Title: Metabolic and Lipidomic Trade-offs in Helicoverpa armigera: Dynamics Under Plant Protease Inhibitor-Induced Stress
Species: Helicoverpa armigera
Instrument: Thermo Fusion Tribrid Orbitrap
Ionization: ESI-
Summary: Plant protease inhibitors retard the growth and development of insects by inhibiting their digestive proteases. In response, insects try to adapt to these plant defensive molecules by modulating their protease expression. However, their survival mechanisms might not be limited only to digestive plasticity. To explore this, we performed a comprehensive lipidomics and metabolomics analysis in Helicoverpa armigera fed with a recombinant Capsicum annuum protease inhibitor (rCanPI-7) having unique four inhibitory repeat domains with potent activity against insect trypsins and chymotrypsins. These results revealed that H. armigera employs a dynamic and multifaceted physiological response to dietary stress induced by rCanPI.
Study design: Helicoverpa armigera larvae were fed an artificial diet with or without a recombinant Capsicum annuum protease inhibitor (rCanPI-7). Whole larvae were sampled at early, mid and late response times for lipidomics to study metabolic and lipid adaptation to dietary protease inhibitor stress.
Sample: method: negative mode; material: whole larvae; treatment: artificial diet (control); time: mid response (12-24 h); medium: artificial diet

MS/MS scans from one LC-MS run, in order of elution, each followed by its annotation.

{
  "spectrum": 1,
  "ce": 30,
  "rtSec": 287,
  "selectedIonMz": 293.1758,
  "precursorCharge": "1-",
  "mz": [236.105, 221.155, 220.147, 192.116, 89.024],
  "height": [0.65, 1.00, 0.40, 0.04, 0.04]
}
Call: Precursor ion composition C17H25O4-; no structure assigned.
Peaks: 89.024 = C3H5O3-; 220.147 = C14H20O2-•; 221.155 = C14H21O2- (C3H4O2 lost); 236.105 = C13H16O4-•

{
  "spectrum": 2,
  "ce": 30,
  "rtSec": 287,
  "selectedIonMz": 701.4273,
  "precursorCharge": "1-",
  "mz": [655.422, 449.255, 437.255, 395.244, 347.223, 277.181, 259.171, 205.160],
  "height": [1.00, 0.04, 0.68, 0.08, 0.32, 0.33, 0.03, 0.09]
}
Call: Ion formula C40H61O10-; adduct and structure open. Estimated probability 0.98.
Peaks: 205.160 = C14H21O-; 277.181 = C17H25O3-; 347.223 = C21H31O4-; 395.244 = C22H35O6-; 437.255 = C24H37O7-; 449.255 = C25H37O7-; 655.422 = C39H59O8- (CH2O2 lost)

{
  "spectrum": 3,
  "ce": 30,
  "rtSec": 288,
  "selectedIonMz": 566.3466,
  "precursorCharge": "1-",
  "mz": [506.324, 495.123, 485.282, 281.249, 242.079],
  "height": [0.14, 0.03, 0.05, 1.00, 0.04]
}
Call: Lipid: LPC 18:1 (C26H52NO7P, [M+HCOO]-). The chain is known only by its carbons and double bonds.
Peaks: 242.079 = C7H17NO6P-; 281.249 = C18H33O2-; 506.324 = C25H49NO7P- (C2H4O2 lost)

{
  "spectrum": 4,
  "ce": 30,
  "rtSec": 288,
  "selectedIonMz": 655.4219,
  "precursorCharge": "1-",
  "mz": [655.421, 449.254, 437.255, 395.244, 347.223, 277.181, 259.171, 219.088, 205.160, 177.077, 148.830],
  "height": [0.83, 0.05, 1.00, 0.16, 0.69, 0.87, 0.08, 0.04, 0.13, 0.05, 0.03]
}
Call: Likely formula C39H60O8 ([M-H]-, ion C39H59O8-). Class: Benzene and substituted derivatives. Estimated probability 1.00.
Ranked candidates for C39H60O8 [M-H]-: CC(C)(C)c1cc(CCC(=O)OCC(CO)(CO)COC(=O)CCc2cc(C(C)(C)C)c(O)c(C(C)(C)C)c2)cc(C(C)(C)C)c1O (55%); something else (45%)
Peaks: 177.077 = C7H13O5-; 205.160 = C14H21O-; 259.171 = C17H23O2-; 277.181 = C17H25O3-; 347.223 = C21H31O4-; 395.244 = C22H35O6-; 437.255 = C24H37O7-; 449.254 = C25H37O7-; 655.421 = C39H59O8- (precursor)

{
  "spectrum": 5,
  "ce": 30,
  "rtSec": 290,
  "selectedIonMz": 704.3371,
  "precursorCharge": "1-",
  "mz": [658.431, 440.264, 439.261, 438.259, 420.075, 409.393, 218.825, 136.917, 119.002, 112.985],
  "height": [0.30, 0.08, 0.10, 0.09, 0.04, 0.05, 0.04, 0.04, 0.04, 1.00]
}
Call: Unassigned.

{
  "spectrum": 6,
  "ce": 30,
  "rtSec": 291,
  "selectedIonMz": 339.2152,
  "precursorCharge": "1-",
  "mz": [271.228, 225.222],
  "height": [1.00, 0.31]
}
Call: Ion formula C17H32NaO5-; adduct and structure open. Class: Fatty Acyls. Another ion of the same compound would help confirm this. Estimated probability 0.97.
Peaks: 225.222 = C15H29O-; 271.228 = C16H31O3- (CHNaO2 lost)

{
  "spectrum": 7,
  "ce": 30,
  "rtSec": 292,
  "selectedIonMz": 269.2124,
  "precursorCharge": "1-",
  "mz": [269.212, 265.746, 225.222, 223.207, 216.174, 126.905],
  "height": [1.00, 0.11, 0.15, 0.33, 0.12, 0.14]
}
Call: Ion formula C16H29O3-; adduct and structure open. Estimated probability 0.97.
Peaks: 223.207 = C15H27O- (CH2O2 lost); 225.222 = C15H29O- (CO2 lost); 269.212 = C16H29O3- (precursor)

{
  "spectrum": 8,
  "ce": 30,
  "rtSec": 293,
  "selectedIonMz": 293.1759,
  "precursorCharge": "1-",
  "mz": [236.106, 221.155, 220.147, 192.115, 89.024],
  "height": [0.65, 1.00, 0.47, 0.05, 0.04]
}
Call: Level 4: C17H25O4-.
Peaks: 220.147 = C14H20O2-•; 221.155 = C14H21O2- (C3H4O2 lost); 236.106 = C13H16O4-•

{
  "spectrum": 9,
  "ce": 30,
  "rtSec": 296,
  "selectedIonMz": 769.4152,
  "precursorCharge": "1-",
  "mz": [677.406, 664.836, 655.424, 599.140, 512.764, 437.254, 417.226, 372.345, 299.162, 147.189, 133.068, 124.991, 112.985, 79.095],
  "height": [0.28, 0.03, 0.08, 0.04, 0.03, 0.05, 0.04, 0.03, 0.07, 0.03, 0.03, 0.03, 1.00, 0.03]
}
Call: Ion formula C41H60F3O10-; adduct and structure open. Class: Benzene and substituted derivatives. Another ion of the same compound would help confirm this. Estimated probability 0.98.
Peaks: 112.985 = C2F3O2-

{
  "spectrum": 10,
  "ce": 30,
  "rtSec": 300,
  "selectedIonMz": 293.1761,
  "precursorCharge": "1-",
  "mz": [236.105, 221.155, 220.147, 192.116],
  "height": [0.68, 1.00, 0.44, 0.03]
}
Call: The ion is best explained as C17H25O4-.
Peaks: 220.147 = C14H20O2-•; 221.155 = C14H21O2- (C3H4O2 lost); 236.105 = C13H16O4-•

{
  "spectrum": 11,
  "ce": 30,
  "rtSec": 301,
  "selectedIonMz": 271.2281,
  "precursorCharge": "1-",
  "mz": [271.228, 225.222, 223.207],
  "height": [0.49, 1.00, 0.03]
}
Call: Ion formula C16H31O3-; adduct and structure open. Class: Fatty Acyls. Estimated probability 1.00.
Peaks: 225.222 = C15H29O- (CH2O2 lost); 271.228 = C16H31O3- (precursor)

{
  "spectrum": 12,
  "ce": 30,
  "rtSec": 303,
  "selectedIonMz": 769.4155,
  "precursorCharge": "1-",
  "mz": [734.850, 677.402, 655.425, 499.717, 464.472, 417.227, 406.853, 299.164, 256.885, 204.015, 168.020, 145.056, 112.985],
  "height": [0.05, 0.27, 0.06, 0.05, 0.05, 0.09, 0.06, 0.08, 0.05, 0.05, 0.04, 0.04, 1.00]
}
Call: Ion formula C41H60F3O10-; adduct and structure open. Class: Benzene and substituted derivatives. Another ion of the same compound would help confirm this. Estimated probability 0.97.
Peaks: 112.985 = C2F3O2-; 677.402 = C39H56F3O6- (C2H4O4 lost)

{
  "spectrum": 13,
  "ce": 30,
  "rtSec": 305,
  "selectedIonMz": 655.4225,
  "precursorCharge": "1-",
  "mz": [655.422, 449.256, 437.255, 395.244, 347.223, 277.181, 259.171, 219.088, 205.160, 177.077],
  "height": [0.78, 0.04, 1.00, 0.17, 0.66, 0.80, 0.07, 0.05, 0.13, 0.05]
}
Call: Ion formula C39H59O8-; adduct and structure open. Class: Benzene and substituted derivatives. Estimated probability 1.00.
Peaks: 177.077 = C7H13O5-; 205.160 = C14H21O-; 219.088 = C9H15O6-; 259.171 = C17H23O2-; 277.181 = C17H25O3-; 347.223 = C21H31O4-; 395.244 = C22H35O6-; 437.255 = C24H37O7-; 449.256 = C25H37O7-; 655.422 = C39H59O8- (precursor)

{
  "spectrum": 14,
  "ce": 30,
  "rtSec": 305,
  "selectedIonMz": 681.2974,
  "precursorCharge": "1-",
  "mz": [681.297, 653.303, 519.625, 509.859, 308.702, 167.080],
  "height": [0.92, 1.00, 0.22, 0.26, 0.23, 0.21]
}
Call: No confident match or formula.

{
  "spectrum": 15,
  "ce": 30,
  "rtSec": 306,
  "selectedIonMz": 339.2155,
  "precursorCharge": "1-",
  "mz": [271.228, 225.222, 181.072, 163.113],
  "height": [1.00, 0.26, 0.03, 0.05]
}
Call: Ion formula C17H32NaO5-; adduct and structure open. Class: Fatty Acyls. Another ion of the same compound would help confirm this. Estimated probability 0.97.
Peaks: 163.113 = C11H15O-; 225.222 = C15H29O-; 271.228 = C16H31O3- (CHNaO2 lost)

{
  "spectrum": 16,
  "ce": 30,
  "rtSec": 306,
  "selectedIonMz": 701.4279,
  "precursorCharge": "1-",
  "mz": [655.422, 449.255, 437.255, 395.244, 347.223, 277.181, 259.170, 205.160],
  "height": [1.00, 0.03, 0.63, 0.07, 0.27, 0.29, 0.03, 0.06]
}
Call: Ion formula C40H61O10-; adduct and structure open. Estimated probability 0.98.
Peaks: 205.160 = C14H21O-; 277.181 = C17H25O3-; 347.223 = C21H31O4-; 395.244 = C22H35O6-; 437.255 = C24H37O7-; 655.422 = C39H59O8- (CH2O2 lost)

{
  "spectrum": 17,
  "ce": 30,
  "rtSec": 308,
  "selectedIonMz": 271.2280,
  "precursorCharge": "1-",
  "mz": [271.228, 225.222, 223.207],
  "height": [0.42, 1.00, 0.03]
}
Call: Ion formula C16H31O3-; adduct and structure open. Class: Fatty Acyls. Estimated probability 1.00.
Peaks: 225.222 = C15H29O- (CH2O2 lost); 271.228 = C16H31O3- (precursor)

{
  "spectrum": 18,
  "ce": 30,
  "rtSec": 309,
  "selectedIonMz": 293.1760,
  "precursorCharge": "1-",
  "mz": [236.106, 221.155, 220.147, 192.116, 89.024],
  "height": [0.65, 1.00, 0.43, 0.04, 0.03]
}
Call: The ion is best explained as C17H25O4-.
Peaks: 220.147 = C14H20O2-•; 221.155 = C14H21O2- (C3H4O2 lost); 236.106 = C13H16O4-•

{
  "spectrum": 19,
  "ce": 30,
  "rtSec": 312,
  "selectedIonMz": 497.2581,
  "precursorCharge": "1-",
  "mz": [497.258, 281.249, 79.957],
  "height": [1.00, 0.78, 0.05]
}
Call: Likely formula C26H42O7S ([M-H]-, ion C26H41O7S-). Estimated probability 0.88.
Peaks: 281.249 = C18H33O2-; 497.258 = C26H41O7S- (precursor)

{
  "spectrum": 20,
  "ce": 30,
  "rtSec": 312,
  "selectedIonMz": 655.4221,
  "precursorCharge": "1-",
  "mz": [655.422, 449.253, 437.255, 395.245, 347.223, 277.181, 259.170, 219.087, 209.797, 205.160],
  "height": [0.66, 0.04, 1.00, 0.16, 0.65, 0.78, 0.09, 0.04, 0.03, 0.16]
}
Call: Likely formula C39H60O8 ([M-H]-, ion C39H59O8-). Class: Benzene and substituted derivatives. Estimated probability 1.00.
Ranked candidates for C39H60O8 [M-H]-: CC(C)(C)c1cc(CCC(=O)OCC(CO)(CO)COC(=O)CCc2cc(C(C)(C)C)c(O)c(C(C)(C)C)c2)cc(C(C)(C)C)c1O (55%); something else (45%)
Peaks: 205.160 = C14H21O-; 219.087 = C9H15O6-; 259.170 = C17H23O2-; 277.181 = C17H25O3-; 347.223 = C21H31O4-; 395.245 = C22H35O6-; 437.255 = C24H37O7-; 655.422 = C39H59O8- (precursor)
